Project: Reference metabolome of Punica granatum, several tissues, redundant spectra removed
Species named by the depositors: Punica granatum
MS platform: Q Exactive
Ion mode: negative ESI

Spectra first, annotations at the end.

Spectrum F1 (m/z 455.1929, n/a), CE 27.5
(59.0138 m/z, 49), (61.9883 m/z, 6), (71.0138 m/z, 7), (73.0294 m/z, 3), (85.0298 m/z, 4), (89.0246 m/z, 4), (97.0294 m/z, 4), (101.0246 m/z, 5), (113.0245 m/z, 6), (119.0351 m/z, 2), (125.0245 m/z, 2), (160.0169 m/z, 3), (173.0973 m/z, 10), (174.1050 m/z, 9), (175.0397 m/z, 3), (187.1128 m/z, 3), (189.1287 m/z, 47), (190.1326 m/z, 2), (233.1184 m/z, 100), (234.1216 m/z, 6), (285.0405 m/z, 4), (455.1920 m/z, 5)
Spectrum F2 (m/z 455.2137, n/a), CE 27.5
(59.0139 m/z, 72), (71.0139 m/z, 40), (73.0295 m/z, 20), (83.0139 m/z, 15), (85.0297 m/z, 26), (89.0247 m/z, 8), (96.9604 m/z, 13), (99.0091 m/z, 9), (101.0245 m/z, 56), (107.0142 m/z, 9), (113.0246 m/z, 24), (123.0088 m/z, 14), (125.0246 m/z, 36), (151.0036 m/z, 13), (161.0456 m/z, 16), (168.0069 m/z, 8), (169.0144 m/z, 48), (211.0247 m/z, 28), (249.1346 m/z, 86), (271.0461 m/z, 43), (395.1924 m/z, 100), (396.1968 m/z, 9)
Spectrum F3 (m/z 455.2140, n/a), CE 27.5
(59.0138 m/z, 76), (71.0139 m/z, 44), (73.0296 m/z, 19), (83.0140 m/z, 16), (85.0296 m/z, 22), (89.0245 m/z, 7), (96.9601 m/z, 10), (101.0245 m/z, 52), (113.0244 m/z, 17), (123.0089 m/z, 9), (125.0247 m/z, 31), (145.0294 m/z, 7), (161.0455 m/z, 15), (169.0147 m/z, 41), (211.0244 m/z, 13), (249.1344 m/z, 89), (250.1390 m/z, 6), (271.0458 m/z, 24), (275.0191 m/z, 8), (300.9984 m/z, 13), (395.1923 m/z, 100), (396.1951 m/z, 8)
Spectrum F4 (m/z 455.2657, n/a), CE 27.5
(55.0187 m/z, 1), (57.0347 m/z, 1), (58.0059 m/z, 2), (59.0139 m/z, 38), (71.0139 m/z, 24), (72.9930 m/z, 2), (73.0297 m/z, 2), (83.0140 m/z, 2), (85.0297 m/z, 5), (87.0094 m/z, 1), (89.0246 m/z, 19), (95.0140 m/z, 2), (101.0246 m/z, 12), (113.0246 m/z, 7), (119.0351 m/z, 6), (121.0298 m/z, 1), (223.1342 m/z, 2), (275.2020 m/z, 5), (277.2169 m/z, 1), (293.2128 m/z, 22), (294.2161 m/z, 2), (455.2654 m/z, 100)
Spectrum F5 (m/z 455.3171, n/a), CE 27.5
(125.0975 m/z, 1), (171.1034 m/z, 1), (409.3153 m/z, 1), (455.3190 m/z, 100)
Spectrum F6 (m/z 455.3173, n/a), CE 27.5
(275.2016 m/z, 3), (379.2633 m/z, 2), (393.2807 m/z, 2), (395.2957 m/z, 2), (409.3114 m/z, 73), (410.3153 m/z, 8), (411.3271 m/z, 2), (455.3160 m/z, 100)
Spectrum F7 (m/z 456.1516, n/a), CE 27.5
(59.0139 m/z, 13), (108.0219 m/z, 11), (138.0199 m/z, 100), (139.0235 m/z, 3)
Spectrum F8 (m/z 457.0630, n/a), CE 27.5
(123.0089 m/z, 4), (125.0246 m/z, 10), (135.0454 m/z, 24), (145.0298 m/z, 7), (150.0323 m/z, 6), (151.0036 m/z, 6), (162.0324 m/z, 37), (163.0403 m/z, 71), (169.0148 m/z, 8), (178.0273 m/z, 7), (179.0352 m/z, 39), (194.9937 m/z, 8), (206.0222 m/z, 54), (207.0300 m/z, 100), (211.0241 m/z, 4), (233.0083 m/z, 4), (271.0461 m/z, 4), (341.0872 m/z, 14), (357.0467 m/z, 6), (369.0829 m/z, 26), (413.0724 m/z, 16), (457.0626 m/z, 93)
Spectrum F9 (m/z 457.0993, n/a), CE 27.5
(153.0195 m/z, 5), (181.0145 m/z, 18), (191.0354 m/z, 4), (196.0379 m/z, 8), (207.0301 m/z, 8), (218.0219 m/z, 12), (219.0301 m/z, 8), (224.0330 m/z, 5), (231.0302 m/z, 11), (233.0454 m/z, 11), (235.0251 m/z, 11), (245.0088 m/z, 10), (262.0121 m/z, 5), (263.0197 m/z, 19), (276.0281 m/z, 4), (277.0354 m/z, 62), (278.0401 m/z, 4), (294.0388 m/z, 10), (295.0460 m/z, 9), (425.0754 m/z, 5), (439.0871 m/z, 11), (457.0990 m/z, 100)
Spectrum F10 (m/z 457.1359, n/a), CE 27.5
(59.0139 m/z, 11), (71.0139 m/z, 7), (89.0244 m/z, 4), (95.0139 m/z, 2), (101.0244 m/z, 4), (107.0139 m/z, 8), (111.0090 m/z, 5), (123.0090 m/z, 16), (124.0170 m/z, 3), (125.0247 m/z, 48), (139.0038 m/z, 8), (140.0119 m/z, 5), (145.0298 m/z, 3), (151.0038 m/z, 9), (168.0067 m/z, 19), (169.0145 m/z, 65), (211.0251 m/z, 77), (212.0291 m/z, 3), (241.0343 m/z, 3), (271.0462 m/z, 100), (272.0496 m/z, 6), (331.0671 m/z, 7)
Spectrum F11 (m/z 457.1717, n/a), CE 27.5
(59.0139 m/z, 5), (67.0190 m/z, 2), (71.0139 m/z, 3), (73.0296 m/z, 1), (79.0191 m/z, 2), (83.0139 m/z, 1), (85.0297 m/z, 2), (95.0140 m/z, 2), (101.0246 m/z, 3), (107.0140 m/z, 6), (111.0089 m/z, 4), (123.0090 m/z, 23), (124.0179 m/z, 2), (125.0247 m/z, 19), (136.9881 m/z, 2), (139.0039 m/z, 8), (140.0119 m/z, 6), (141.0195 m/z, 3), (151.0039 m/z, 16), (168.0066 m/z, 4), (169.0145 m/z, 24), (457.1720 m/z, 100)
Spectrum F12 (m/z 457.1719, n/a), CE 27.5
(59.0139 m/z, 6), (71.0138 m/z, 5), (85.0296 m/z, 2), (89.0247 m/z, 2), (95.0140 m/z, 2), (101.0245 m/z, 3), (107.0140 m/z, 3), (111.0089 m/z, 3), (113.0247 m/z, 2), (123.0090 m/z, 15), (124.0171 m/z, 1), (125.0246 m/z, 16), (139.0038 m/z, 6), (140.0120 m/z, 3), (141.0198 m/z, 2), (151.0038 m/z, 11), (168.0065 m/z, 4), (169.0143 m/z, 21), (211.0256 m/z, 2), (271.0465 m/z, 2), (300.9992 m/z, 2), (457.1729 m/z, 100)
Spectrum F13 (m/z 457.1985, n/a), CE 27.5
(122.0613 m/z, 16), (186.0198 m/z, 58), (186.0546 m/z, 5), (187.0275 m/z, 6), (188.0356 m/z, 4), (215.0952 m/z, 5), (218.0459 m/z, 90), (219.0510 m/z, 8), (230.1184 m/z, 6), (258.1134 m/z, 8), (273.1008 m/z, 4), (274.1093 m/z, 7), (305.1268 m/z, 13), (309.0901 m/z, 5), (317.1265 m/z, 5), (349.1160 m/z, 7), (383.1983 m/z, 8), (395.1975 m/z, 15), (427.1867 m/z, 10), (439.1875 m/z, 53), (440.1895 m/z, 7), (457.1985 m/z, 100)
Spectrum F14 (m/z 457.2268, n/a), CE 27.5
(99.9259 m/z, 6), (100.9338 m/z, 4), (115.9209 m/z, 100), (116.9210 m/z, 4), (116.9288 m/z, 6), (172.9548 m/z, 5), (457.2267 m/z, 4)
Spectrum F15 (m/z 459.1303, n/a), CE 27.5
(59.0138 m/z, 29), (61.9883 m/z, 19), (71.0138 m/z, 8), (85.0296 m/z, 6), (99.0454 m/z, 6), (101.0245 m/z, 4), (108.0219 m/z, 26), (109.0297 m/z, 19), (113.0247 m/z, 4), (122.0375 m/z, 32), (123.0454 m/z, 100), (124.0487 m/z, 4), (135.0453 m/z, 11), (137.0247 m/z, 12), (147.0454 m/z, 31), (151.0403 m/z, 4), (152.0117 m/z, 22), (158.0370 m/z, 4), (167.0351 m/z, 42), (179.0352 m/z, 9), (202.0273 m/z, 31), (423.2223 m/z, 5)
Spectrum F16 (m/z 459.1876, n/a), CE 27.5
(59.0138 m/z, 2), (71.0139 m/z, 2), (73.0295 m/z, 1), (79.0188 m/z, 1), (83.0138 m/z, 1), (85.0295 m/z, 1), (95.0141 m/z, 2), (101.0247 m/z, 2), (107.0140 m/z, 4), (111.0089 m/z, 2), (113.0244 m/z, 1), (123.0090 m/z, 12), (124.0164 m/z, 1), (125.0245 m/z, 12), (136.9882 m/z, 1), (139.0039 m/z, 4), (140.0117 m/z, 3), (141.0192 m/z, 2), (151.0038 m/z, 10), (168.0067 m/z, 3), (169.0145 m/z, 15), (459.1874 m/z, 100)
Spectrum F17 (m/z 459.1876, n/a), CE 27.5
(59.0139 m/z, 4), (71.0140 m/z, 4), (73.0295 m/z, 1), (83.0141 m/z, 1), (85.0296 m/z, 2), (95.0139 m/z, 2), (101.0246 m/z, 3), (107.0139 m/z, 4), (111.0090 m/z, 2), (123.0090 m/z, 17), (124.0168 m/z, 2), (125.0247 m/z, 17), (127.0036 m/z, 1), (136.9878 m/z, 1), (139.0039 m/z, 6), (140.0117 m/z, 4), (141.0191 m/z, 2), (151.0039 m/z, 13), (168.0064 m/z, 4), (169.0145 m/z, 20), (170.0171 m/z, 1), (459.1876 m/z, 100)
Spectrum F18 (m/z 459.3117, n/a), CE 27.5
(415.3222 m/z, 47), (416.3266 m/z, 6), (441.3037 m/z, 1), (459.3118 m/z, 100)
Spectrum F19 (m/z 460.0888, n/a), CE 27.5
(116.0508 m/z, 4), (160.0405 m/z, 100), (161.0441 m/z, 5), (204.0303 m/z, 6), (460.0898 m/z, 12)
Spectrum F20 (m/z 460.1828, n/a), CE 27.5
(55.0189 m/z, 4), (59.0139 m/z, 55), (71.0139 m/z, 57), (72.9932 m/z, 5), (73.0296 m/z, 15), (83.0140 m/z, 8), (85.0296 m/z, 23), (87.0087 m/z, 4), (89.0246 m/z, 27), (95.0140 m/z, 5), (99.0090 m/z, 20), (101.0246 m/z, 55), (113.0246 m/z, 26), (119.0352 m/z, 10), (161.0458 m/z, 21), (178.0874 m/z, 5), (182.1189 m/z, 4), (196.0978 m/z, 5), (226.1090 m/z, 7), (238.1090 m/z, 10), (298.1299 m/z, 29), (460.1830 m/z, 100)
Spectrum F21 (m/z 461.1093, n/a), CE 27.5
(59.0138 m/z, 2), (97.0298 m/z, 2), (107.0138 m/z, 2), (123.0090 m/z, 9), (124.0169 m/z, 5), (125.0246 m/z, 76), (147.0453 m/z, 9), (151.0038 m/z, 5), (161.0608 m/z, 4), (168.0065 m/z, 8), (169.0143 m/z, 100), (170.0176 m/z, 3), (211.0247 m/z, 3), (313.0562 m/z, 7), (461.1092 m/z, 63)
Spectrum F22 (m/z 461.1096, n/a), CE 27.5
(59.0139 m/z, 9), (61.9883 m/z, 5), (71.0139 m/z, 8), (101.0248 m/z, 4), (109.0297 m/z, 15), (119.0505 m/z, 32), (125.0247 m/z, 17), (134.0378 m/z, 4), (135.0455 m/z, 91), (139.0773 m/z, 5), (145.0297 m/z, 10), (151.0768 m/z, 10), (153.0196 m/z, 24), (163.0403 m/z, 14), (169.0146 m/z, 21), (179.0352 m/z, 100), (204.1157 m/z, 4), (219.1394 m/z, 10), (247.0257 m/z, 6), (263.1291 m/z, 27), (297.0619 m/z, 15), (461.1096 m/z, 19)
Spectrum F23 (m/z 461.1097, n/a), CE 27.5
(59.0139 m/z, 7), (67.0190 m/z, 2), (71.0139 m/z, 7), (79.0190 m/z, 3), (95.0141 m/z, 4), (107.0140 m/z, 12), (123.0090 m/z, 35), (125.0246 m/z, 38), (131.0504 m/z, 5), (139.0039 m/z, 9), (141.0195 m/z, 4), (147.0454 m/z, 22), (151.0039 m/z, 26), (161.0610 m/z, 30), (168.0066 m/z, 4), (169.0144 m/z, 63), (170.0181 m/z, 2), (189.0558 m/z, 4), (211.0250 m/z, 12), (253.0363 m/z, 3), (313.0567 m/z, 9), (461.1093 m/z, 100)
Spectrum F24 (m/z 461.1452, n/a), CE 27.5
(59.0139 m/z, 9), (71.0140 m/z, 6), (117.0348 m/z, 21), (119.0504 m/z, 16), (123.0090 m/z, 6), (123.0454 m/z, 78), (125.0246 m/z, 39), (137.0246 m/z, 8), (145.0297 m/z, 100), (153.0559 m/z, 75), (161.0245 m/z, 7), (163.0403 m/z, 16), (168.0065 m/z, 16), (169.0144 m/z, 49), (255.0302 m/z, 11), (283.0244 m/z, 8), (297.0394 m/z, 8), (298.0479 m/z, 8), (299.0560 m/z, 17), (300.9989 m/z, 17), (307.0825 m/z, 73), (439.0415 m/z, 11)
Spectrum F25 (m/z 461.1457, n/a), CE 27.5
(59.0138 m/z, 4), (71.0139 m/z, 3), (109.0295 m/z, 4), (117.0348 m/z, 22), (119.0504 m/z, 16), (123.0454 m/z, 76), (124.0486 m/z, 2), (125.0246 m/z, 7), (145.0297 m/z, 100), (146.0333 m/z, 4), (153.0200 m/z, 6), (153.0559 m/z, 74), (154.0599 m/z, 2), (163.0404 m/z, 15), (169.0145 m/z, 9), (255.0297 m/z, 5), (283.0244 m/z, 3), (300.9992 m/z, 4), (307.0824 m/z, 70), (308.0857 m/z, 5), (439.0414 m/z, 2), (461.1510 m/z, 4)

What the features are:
F1 (455.1929): Likely formula C20H28O8 ([M+CH3COO]-, ion C22H31O10-).
Fragment ions: 59.0138: C2H3O2- | 71.0138: C3H3O2- | 85.0298: C4H5O2- | 89.0246: C3H5O3- | 101.0246: C4H5O3- | 113.0245: C5H5O3- | 173.0973: C12H13O- | 189.1287: C13H17O- | 233.1184: C14H17O3- | 455.1920: C22H31O10- precursor
F2 (455.2137): Likely formula C17H32O10 ([M+CH3COO]-, ion C19H35O12-). Likely class: Fatty Acyls.
Fragment ions: 59.0139: C2H3O2- | 71.0139: C3H3O2- | 73.0295: C3H5O2- | 83.0139: C4H3O2- | 85.0297: C4H5O2- | 89.0247: C3H5O3- | 99.0091: C4H3O3- | 101.0245: C4H5O3- | 113.0246: C5H5O3- | 125.0246: C6H5O3- | 161.0456: C6H9O5- | 169.0144: C7H5O5- | 211.0247: C9H7O6- | 249.1346: C11H21O6- | 395.1924: C17H31O10-
Candidates for C17H32O10 [M+CH3COO]-, with the chance of each: 0.11 CCCC(C)OC1OC(COC2OC(C)C(O)C(O)C2O)C(O)C(O)C1O | 0.05 CCC(C)COC1OC(COC2OC(C)C(O)C(O)C2O)C(O)C(O)C1O | 0.84 not listed
F3 (455.2140): Likely formula C17H32O10 ([M+CH3COO]-, ion C19H35O12-). Likely class: Fatty Acyls.
Fragment ions: 59.0138: C2H3O2- | 71.0139: C3H3O2- | 73.0296: C3H5O2- | 83.0140: C4H3O2- | 85.0296: C4H5O2- | 89.0245: C3H5O3- | 101.0245: C4H5O3- | 113.0244: C5H5O3- | 125.0247: C6H5O3- | 145.0294: C9H5O2- | 161.0455: C6H9O5- | 169.0147: C7H5O5- | 211.0244: C9H7O6- | 249.1344: C11H21O6- | 395.1923: C17H31O10-
Candidates for C17H32O10 [M+CH3COO]-, with the chance of each: 0.11 CCCC(C)OC1OC(COC2OC(C)C(O)C(O)C2O)C(O)C(O)C1O | 0.05 CCC(C)COC1OC(COC2OC(C)C(O)C(O)C2O)C(O)C(O)C1O | 0.84 not listed
F4 (455.2657): Likely formula C24H40O8 ([M-H]-, ion C24H39O8-).
Fragment ions: 59.0139: C2H3O2- | 71.0139: C3H3O2- | 72.9930: C2HO3- | 73.0297: C3H5O2- | 83.0140: C4H3O2- | 85.0297: C4H5O2- | 89.0246: C3H5O3- | 95.0140: C5H3O2- | 101.0246: C4H5O3- | 113.0246: C5H5O3- | 119.0351: C4H7O4- | 223.1342: C13H19O3- | 275.2020: C18H27O2- | 293.2128: C18H29O3- | 455.2654: C24H39O8- precursor
F5 (455.3171): Ion formula C29H43O4-; adduct and structure open.
Fragment ions: 125.0975: C8H13O- | 171.1034: C9H15O3- | 455.3190: C29H43O4- precursor
F6 (455.3173): Ion formula C29H43O4-; adduct and structure open.
Fragment ions: 275.2016: C18H27O2- | 409.3114: C28H41O2- | 455.3160: C29H43O4- precursor
F7 (456.1516): Formula C20H27NO11 ([M-H]-), rings plus double bonds: 8. No structure assigned.
Fragment ions: 59.0139: C2H3O2- | 108.0219: C6H4O2-• | 138.0199: C6H4NO3-
F8 (457.0630): Best formula C18H18O14 as [M-H]-; not identified further.
Fragment ions: 125.0246: C6H5O3- | 135.0454: C8H7O2- | 145.0298: C9H5O2- | 162.0324: C9H6O3-• | 163.0403: C9H7O3- | 169.0148: C7H5O5- | 179.0352: C9H7O4- | 206.0222: C10H6O5-• | 207.0300: C10H7O5- | 357.0467: C14H13O11- | 369.0829: C16H17O10- | 413.0724: C17H17O12- | 457.0626: C18H17O14- precursor
F9 (457.0993): Likely formula C19H22O13 ([M-H]-, ion C19H21O13-).
Fragment ions: 153.0195: C7H5O4- | 181.0145: C8H5O5- | 191.0354: C10H7O4- | 196.0379: C9H8O5-• | 207.0301: C10H7O5- | 218.0219: C11H6O5-• | 219.0301: C11H7O5- | 231.0302: C12H7O5- | 233.0454: C12H9O5- | 235.0251: C11H7O6- | 263.0197: C12H7O7- | 277.0354: C13H9O7- | 294.0388: C13H10O8-• | 295.0460: C13H11O8- | 457.0990: C19H21O13- precursor
F10 (457.1359): Likely formula C20H26O12 ([M-H]-, ion C20H25O12-).
Fragment ions: 59.0139: C2H3O2- | 71.0139: C3H3O2- | 111.0090: C5H3O3- | 125.0247: C6H5O3- | 168.0067: C7H4O5-• | 169.0145: C7H5O5- | 211.0251: C9H7O6- | 271.0462: C11H11O8- | 331.0671: C13H15O10-
F11 (457.1717): Likely formula C21H30O11 ([M-H]-, ion C21H29O11-).
Fragment ions: 59.0139: C2H3O2- | 67.0190: C4H3O- | 71.0139: C3H3O2- | 73.0296: C3H5O2- | 79.0191: C5H3O- | 83.0139: C4H3O2- | 85.0297: C4H5O2- | 95.0140: C5H3O2- | 101.0246: C4H5O3- | 111.0089: C5H3O3- | 125.0247: C6H5O3- | 140.0119: C6H4O4-• | 141.0195: C6H5O4- | 168.0066: C7H4O5-• | 169.0145: C7H5O5- | 457.1720: C21H29O11- precursor
F12 (457.1719): Likely formula C21H30O11 ([M-H]-, ion C21H29O11-).
Fragment ions: 59.0139: C2H3O2- | 71.0138: C3H3O2- | 85.0296: C4H5O2- | 89.0247: C3H5O3- | 95.0140: C5H3O2- | 101.0245: C4H5O3- | 111.0089: C5H3O3- | 113.0247: C5H5O3- | 125.0246: C6H5O3- | 140.0120: C6H4O4-• | 141.0198: C6H5O4- | 168.0065: C7H4O5-• | 169.0143: C7H5O5- | 211.0256: C9H7O6- | 271.0465: C11H11O8- | 457.1729: C21H29O11- precursor
F13 (457.1985): Likely formula C24H30N2O7 ([M-H]-, ion C24H29N2O7-).
Fragment ions: 122.0613: C7H8NO- | 188.0356: C10H6NO3- | 218.0459: C11H8NO4- | 230.1184: C14H16NO2- | 258.1134: C15H16NO3- | 274.1093: C15H16NO4- | 305.1268: C16H19NO5-• | 383.1983: C22H27N2O4- | 395.1975: C23H27N2O4- | 439.1875: C24H27N2O6- | 457.1985: C24H29N2O7- precursor
F14 (457.2268): No annotation.
F15 (459.1303): Ion formula C23H23O10-; adduct and structure open.
Fragment ions: 59.0138: C2H3O2- | 71.0138: C3H3O2- | 85.0296: C4H5O2- | 99.0454: C5H7O2- | 101.0245: C4H5O3- | 108.0219: C6H4O2-• | 109.0297: C6H5O2- | 122.0375: C7H6O2-• | 123.0454: C7H7O2- | 135.0453: C8H7O2- | 137.0247: C7H5O3- | 147.0454: C9H7O2- | 152.0117: C7H4O4-• | 167.0351: C8H7O4- | 179.0352: C9H7O4- | 202.0273: C11H6O4-•
F16 (459.1876): Likely formula C21H32O11 ([M-H]-, ion C21H31O11-).
Fragment ions: 59.0138: C2H3O2- | 71.0139: C3H3O2- | 73.0295: C3H5O2- | 79.0188: C5H3O- | 83.0138: C4H3O2- | 85.0295: C4H5O2- | 95.0141: C5H3O2- | 101.0247: C4H5O3- | 111.0089: C5H3O3- | 113.0244: C5H5O3- | 125.0245: C6H5O3- | 140.0117: C6H4O4-• | 141.0192: C6H5O4- | 168.0067: C7H4O5-• | 169.0145: C7H5O5- | 459.1874: C21H31O11- precursor
F17 (459.1876): Likely formula C21H32O11 ([M-H]-, ion C21H31O11-).
Fragment ions: 59.0139: C2H3O2- | 71.0140: C3H3O2- | 73.0295: C3H5O2- | 83.0141: C4H3O2- | 85.0296: C4H5O2- | 95.0139: C5H3O2- | 101.0246: C4H5O3- | 111.0090: C5H3O3- | 125.0247: C6H5O3- | 127.0036: C5H3O4- | 140.0117: C6H4O4-• | 141.0191: C6H5O4- | 168.0064: C7H4O5-• | 169.0145: C7H5O5- | 459.1876: C21H31O11- precursor
F18 (459.3117): Likely formula C28H44O5 ([M-H]-, ion C28H43O5-).
Fragment ions: 415.3222: C27H43O3- | 459.3118: C28H43O5- precursor
F19 (460.0888): Ion C21H18NO11-; neutral C21H19NO11, RDBE 13; structure open.
Fragment ions: 116.0508: C8H6N- | 160.0405: C9H6NO2- | 204.0303: C10H6NO4- | 460.0898: C21H18NO11- precursor
F20 (460.1828): Ion formula C20H30NO11-; adduct and structure open.
Fragment ions: 55.0189: C3H3O- | 59.0139: C2H3O2- | 71.0139: C3H3O2- | 72.9932: C2HO3- | 73.0296: C3H5O2- | 83.0140: C4H3O2- | 85.0296: C4H5O2- | 87.0087: C3H3O3- | 89.0246: C3H5O3- | 95.0140: C5H3O2- | 99.0090: C4H3O3- | 101.0246: C4H5O3- | 113.0246: C5H5O3- | 119.0352: C4H7O4- | 161.0458: C6H9O5- | 178.0874: C10H12NO2- | 182.1189: C10H16NO2- | 196.0978: C10H14NO3- | 226.1090: C11H16NO4- | 238.1090: C12H16NO4- | 298.1299: C14H20NO6- | 460.1830: C20H30NO11- precursor
F21 (461.1093): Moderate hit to [(2S,3R,4S,5S,6R)-3,4,5-trihydroxy-6-[[(E)-3-phenylprop-2-enoyl]oxymethyl]oxan-2-yl] 3,4,5-trihydroxybenzoate, O=C(C=Cc1ccccc1)OCC1OC(OC(=O)c2cc(O)c(O)c(O)c2)C(O)C(O)C1O; C22H22O11 as [M-H]-. The formula is firmer than the structure.
Fragment ions: 59.0138: C2H3O2- | 97.0298: C5H5O2- | 125.0246: C6H5O3- | 147.0453: C9H7O2- | 161.0608: C10H9O2- | 169.0143: C7H5O5- | 211.0247: C9H7O6- | 313.0562: C13H13O9- | 461.1092: C22H21O11- precursor
F22 (461.1096): Likely formula C22H22O11 ([M-H]-, ion C22H21O11-).
Fragment ions: 59.0139: C2H3O2- | 71.0139: C3H3O2- | 101.0248: C4H5O3- | 109.0297: C6H5O2- | 119.0505: C8H7O- | 125.0247: C6H5O3- | 135.0455: C8H7O2- | 139.0773: C8H11O2- | 145.0297: C9H5O2- | 151.0768: C9H11O2- | 153.0196: C7H5O4- | 163.0403: C9H7O3- | 169.0146: C7H5O5- | 179.0352: C9H7O4- | 247.0257: C12H7O6- | 297.0619: C13H13O8- | 461.1096: C22H21O11- precursor
F23 (461.1097): C22H22O11, seen as [M-H]-. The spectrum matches [(2S,3R,4S,5S,6R)-3,4,5-trihydroxy-6-[[(E)-3-phenylprop-2-enoyl]oxymethyl]oxan-2-yl] 3,4,5-trihydroxybenzoate, O=C(C=Cc1ccccc1)OCC1OC(OC(=O)c2cc(O)c(O)c(O)c2)C(O)C(O)C1O (MSI level 2). A positional isomer or stereoisomer could give the same spectrum.
Fragment ions: 59.0139: C2H3O2- | 67.0190: C4H3O- | 71.0139: C3H3O2- | 79.0190: C5H3O- | 95.0141: C5H3O2- | 125.0246: C6H5O3- | 131.0504: C9H7O- | 141.0195: C6H5O4- | 147.0454: C9H7O2- | 161.0610: C10H9O2- | 169.0144: C7H5O5- | 189.0558: C11H9O3- | 211.0250: C9H7O6- | 253.0363: C11H9O7- | 313.0567: C13H13O9- | 461.1093: C22H21O11- precursor
F24 (461.1452): Ion formula C23H25O10-; adduct and structure open.
Fragment ions: 59.0139: C2H3O2- | 71.0140: C3H3O2- | 117.0348: C8H5O- | 119.0504: C8H7O- | 123.0454: C7H7O2- | 125.0246: C6H5O3- | 137.0246: C7H5O3- | 145.0297: C9H5O2- | 153.0559: C8H9O3- | 161.0245: C9H5O3- | 163.0403: C9H7O3- | 168.0065: C7H4O5-• | 169.0144: C7H5O5- | 299.0560: C16H11O6- | 307.0825: C15H15O7-
F25 (461.1457): Ion formula C23H25O10-; adduct and structure open.
Fragment ions: 59.0138: C2H3O2- | 109.0295: C6H5O2- | 117.0348: C8H5O- | 119.0504: C8H7O- | 123.0454: C7H7O2- | 125.0246: C6H5O3- | 145.0297: C9H5O2- | 153.0200: C7H5O4- | 153.0559: C8H9O3- | 163.0404: C9H7O3- | 169.0145: C7H5O5- | 307.0824: C15H15O7- | 461.1510: C23H25O10- precursor
